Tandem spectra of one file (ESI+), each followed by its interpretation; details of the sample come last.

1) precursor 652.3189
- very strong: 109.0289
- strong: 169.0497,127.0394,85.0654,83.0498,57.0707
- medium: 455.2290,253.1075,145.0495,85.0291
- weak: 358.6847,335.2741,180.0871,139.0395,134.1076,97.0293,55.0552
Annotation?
Ion C29H50NO15+, likely [M+NH4]+ of C29H46O15; structure open. Class: Saccharolipids. (p = 0.99). Retention time: 444 s.
Annotated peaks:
  455.2290: C23H35O9+
  335.2741: C25H35+
  253.1075: C13H17O5+
  180.0871: C6H14NO5+
  169.0497: C8H9O4+
  145.0495: C6H9O4+
  139.0395: C7H7O3+
  127.0394: C6H7O3+
  109.0289: C6H5O2+
  97.0293: C5H5O2+
  85.0654: C5H9O+
  85.0291: C4H5O2+
  83.0498: C5H7O+
  57.0707: C4H9+
  55.0552: C4H7+

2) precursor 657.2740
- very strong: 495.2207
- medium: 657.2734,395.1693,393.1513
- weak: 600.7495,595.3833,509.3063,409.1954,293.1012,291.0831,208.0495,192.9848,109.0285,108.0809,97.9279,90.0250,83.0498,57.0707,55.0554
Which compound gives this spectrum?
Ion C29H46NaO15+, likely [M+Na]+ of C29H46O15; structure open. Class: Saccharolipids. Another ion of the same compound would help confirm this. (p = 0.92). Retention time: 444 s.
Annotated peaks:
  657.2734: precursor
  495.2207: C23H36NaO10+
  395.1693: C18H28NaO8+

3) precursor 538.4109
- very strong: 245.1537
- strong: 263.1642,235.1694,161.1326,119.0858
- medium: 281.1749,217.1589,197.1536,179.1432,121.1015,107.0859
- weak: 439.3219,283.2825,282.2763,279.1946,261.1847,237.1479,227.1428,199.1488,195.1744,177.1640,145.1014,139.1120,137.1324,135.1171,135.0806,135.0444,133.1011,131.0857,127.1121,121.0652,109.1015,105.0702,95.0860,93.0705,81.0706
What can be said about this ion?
Ion formula probably C31H56NO6+. (p = 0.53). Retention time: 462 s.
Annotated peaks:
  281.1749: C16H25O4+
  263.1642: C16H23O3+
  245.1537: C16H21O2+
  235.1694: C15H23O2+
  217.1589: C15H21O+
  199.1488: C15H19+
  197.1536: C12H21O2+
  179.1432: C12H19O+
  161.1326: C12H17+
  135.0444: C8H7O2+
  121.1015: C9H13+
  119.0858: C9H11+
  109.1015: C8H13+
  107.0859: C8H11+
  105.0702: C8H9+
  93.0705: C7H9+
  81.0706: C6H9+

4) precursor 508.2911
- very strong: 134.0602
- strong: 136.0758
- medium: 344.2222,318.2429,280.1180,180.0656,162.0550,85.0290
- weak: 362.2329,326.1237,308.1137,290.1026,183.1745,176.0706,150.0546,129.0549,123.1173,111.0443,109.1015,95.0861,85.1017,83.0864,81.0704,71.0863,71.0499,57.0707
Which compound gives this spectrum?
Ion C27H42NO8+, likely [M+H]+ of C27H41NO8; structure open. (p = 0.93). Retention time: 463 s.
Chance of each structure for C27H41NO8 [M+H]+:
  19% CCCCCCCCCCCC(=O)NC(=Cc1ccc(OC2OC(C)C(O)C(O)C2O)cc1)C(=O)O (in silico)
  81% something else
Annotated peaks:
  362.2329: C21H32NO4+
  344.2222: C21H30NO3+
  318.2429: C20H32NO2+
  280.1180: C14H18NO5+
  183.1745: C12H23O+
  180.0656: C9H10NO3+
  162.0550: C9H8NO2+
  136.0758: C8H10NO+
  134.0602: C8H8NO+
  129.0549: C6H9O3+
  85.0290: C4H5O2+
  71.0499: C4H7O+

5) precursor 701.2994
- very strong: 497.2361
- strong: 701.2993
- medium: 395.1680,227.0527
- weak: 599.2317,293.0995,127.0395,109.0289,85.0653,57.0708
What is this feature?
[M+Na]+ of C31H50O16: O-acyl sugar AS14, CCCC(C)C(=O)OC1C(COC(C)=O)OC(OC2(CO)OC(CO)C(OC(C)=O)C2O)C(OC(=O)C(C)C)C1OC(=O)C(C)CC, or an isomer much like it. Class: Saccharolipids. (p = 0.97). Retention time: 467 s.
Chance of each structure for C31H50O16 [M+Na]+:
  37% O-acyl sugar AS14, CCCC(C)C(=O)OC1C(COC(C)=O)OC(OC2(CO)OC(CO)C(OC(C)=O)C2O)C(OC(=O)C(C)C)C1OC(=O)C(C)CC
  3% CCC(C)C(=O)OC1C(COC(C)=O)OC(OC2(CO)OC(COC(C)=O)C(O)C2O)C(OC(=O)C(C)CC)C1OC(=O)C(C)CC (in silico)
  60% something else
Annotated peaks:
  701.2993: precursor
  497.2361: C23H38NaO10+
  395.1680: C18H28NaO8+
  227.0527: C8H12NaO6+

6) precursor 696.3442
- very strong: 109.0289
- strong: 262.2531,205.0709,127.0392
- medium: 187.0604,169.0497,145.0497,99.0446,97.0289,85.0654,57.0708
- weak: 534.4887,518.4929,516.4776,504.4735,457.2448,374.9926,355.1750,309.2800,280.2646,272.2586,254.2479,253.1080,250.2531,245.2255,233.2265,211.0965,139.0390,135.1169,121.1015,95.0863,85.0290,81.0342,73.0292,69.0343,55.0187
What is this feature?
Composition C31H54NO16+; not identified further. Class: Saccharolipids. (p = 0.99). Retention time: 468 s.
Annotated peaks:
  280.2646: C18H34NO+
  262.2531: C18H32N+
  205.0709: C8H13O6+
  187.0604: C8H11O5+
  169.0497: C8H9O4+
  145.0497: C6H9O4+
  127.0392: C6H7O3+
  109.0289: C6H5O2+
  99.0446: C5H7O2+
  97.0289: C5H5O2+
  85.0654: C5H9O+
  81.0342: C5H5O+
  57.0708: C4H9+

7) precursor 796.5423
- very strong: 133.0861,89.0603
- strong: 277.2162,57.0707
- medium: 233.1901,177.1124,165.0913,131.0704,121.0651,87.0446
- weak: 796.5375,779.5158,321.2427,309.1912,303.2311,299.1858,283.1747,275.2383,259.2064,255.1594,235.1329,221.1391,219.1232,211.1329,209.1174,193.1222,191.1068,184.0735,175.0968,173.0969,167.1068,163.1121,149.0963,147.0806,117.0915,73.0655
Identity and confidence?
Ion C40H78NO14+, likely [M+NH4]+ of C40H74O14; structure open. Class: Benzene and substituted derivatives. (p = 0.98). Retention time: 485 s.
Chance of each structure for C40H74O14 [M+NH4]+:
  48% Triton X-100.13, CC(C)(C)CC(C)(C)c1ccc(OCCOCCOCCOCCOCCOCCOCCOCCOCCOCCOCCOCCOCCO)cc1
  15% CCCCCCCCc1ccc(OCCOCCOCCOCCOCCOCCOCCOCCOCCOCCOCCOCCOCCO)cc1
  37% something else
Annotated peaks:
  796.5375: precursor
  779.5158: C40H75O14+ (NH3 lost)
  321.2427: C20H33O3+
  277.2162: C18H29O2+
  259.2064: C18H27O+
  233.1901: C16H25O+
  221.1391: C10H21O5+
  211.1329: C12H19O3+
  209.1174: C12H17O3+
  191.1068: C12H15O2+
  177.1124: C8H17O4+
  175.0968: C8H15O4+
  165.0913: C10H13O2+
  149.0963: C10H13O+
  147.0806: C10H11O+
  133.0861: C6H13O3+
  131.0704: C6H11O3+
  121.0651: C8H9O+
  89.0603: C4H9O2+
  87.0446: C4H7O2+
  57.0707: C4H9+

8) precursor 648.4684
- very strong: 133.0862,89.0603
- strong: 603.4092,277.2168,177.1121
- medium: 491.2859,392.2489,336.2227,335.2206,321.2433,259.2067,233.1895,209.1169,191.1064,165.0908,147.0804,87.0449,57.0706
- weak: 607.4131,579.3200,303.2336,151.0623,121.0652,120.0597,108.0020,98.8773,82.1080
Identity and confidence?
Ion C34H66NO10+, likely [M+NH4]+ of C34H62O10; structure open. Class: Benzene and substituted derivatives. (p = 0.93). Retention time: 490 s.
Chance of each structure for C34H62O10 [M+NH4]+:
  19% CCOCCOCCOCCOCCOCCOCCOCCOCCOCCOc1ccc(C(C)(C)CC(C)(C)C)cc1 (in silico)
  81% something else
Annotated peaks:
  491.2859: C24H43O10+
  321.2433: C20H33O3+
  303.2336: C20H31O2+
  277.2168: C18H29O2+
  259.2067: C18H27O+
  165.0908: C10H13O2+
  147.0804: C10H11O+
  121.0652: C8H9O+
  87.0449: C4H7O2+
  57.0706: C4H9+

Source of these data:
Species: Nicotiana tabacum
MS platform: Orbitrap Fusion
Setting: botanical garden, adult live plants
Material: leaf
Dataset: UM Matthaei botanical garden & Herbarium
